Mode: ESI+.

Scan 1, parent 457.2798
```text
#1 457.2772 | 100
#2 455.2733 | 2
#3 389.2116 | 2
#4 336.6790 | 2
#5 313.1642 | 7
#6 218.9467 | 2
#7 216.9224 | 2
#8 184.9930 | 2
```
Unassigned. It comes off at 848 s.

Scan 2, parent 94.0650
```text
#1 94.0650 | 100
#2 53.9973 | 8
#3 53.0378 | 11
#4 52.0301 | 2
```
Composition C6H8N+; not identified further. (p = 0.99). It comes off at 927 s.

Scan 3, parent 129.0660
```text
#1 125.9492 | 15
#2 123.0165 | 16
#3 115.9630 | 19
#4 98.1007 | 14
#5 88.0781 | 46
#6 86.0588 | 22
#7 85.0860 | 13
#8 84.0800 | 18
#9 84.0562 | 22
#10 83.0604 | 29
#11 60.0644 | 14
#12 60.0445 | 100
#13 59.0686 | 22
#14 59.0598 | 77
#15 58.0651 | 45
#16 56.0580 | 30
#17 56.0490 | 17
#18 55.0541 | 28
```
Main product ions: 83.0604 C4H7N2+, 60.0445 C2H6NO+, 59.0598 C2H7N2+, 58.0651 C3H8N+, 56.0490 C3H6N+, 55.0541 C4H7+. C5H9N2O2+; most likely C5H8N2O2 as [M+H]+. No structure assigned. (p = 0.92). It comes off at 859 s.

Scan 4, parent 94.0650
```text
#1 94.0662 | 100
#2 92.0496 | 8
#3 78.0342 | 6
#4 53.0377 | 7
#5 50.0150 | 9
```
Composition C6H8N+; not identified further. (p = 1.00). It comes off at 868 s.

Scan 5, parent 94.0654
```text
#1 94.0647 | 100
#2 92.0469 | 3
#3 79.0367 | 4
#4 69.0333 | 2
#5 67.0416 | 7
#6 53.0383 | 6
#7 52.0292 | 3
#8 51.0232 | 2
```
Composition C6H8N+; not identified further. (p = 0.99). It comes off at 867 s.

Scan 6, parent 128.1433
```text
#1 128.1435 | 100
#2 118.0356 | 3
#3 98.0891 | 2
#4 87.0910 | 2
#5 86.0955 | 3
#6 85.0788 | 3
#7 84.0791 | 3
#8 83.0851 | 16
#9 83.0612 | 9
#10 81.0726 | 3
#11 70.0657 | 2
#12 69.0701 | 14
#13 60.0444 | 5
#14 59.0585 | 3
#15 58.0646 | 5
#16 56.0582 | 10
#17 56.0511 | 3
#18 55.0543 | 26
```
Fragment formulas: 83.0851 C6H11+, 69.0701 C5H9+, 58.0646 C3H8N+, 55.0543 C4H7+. C8H18N+; most likely C8H17N as [M+H]+. No structure assigned. (p = 0.93). It comes off at 839 s.

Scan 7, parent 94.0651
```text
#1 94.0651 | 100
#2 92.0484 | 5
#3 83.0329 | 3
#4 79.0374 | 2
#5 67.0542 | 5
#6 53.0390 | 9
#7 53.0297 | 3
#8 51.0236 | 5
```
Composition C6H8N+; not identified further. Likely class: Pyridines and derivatives. (p = 1.00). It comes off at 853 s.

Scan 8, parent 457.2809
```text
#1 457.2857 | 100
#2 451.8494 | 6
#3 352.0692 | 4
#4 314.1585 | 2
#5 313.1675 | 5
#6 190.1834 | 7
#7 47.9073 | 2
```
Unassigned. It comes off at 847 s.

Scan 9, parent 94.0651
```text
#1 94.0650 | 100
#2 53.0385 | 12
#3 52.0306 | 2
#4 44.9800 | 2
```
Composition C6H8N+; not identified further. (p = 1.00). It comes off at 866 s.

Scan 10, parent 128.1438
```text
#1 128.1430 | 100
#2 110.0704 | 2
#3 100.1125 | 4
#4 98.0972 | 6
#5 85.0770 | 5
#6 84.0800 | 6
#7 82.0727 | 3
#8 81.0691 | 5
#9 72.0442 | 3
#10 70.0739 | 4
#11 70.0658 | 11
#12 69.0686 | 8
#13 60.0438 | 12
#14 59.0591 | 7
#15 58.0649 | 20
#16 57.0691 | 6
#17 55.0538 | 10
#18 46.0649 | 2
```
C8H18N+; most likely C8H17N as [M+H]+. No structure assigned. (p = 0.94). It comes off at 958 s.

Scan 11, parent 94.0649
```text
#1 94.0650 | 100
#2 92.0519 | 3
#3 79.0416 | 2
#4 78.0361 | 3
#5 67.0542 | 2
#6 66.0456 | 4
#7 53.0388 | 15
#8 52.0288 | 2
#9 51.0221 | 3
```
Composition C6H8N+; not identified further. (p = 1.00). It comes off at 830 s.

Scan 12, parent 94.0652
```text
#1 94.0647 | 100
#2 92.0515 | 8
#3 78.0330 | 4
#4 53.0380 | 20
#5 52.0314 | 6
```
Fragment formulas: 78.0330 C5H4N+, 53.0380 C4H5+. Composition C6H8N+; not identified further. (p = 1.00). It comes off at 902 s.

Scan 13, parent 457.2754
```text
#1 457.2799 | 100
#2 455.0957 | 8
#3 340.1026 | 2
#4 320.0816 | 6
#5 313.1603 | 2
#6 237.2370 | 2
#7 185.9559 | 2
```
Unassigned. It comes off at 910 s.

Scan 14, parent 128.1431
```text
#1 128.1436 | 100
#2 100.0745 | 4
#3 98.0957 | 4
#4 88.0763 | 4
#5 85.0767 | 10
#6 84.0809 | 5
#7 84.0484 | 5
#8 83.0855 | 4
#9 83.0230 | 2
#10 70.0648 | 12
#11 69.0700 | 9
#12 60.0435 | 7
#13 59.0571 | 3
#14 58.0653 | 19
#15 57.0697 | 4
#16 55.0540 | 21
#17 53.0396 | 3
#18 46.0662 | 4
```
C8H18N+; most likely C8H17N as [M+H]+. No structure assigned. (p = 0.95). It comes off at 960 s.

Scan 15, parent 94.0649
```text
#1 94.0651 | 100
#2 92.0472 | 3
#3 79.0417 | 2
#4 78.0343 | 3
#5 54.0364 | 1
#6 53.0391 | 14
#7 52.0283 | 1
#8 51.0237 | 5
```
Fragment formulas: 78.0343 C5H4N+, 53.0391 C4H5+, 51.0237 C4H3+. Composition C6H8N+; not identified further. (p = 1.00). It comes off at 818 s.

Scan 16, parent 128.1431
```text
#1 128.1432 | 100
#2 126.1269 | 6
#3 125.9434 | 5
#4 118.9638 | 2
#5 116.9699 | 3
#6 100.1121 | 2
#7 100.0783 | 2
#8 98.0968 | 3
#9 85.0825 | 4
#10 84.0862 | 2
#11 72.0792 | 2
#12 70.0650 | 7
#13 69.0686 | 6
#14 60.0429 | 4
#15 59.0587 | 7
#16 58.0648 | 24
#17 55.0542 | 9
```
C8H18N+; most likely C8H17N as [M+H]+. No structure assigned. (p = 0.93). It comes off at 876 s.

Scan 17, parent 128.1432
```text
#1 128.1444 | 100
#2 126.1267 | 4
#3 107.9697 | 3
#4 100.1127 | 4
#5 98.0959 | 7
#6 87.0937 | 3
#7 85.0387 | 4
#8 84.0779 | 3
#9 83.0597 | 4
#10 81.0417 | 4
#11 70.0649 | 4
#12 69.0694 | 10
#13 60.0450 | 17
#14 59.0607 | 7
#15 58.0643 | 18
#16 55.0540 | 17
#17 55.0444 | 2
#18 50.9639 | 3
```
C8H18N+; most likely C8H17N as [M+H]+. No structure assigned. (p = 0.94). It comes off at 864 s.

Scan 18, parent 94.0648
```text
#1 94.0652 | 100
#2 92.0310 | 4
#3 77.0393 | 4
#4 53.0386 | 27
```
Peaks explained: 77.0393 C6H5+, 53.0386 C4H5+. Composition C6H8N+; not identified further. (p = 1.00). It comes off at 892 s.

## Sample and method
Sample origin: Dictyotales
MS platform: UHPLC-ESI-MS qTof
Preparation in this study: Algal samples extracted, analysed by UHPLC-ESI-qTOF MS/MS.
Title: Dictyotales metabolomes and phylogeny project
Tags: Dictyotales, Biogeography, Chemotaxonomy, Phylogeny
